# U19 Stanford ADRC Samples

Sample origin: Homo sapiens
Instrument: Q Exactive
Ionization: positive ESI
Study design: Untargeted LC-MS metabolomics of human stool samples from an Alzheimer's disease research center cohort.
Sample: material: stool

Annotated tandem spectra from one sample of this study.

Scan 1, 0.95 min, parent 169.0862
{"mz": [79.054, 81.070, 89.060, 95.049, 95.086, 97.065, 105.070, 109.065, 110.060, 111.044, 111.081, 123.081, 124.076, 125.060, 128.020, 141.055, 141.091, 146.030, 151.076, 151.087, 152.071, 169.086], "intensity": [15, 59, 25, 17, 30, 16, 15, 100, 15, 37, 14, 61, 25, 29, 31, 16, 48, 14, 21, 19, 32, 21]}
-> Ion formula C9H13O3+; adduct and structure open.

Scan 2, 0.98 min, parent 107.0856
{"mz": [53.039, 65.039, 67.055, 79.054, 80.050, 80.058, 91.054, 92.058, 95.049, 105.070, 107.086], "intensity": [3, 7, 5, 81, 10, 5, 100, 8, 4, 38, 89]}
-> Ion formula C8H11+; adduct and structure open.

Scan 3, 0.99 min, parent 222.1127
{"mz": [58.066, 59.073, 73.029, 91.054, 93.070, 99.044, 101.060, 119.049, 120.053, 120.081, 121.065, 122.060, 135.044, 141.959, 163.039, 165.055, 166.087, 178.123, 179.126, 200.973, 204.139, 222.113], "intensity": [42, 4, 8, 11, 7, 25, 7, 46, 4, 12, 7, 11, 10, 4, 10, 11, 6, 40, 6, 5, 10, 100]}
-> Ion formula C12H16NO3+; adduct and structure open.
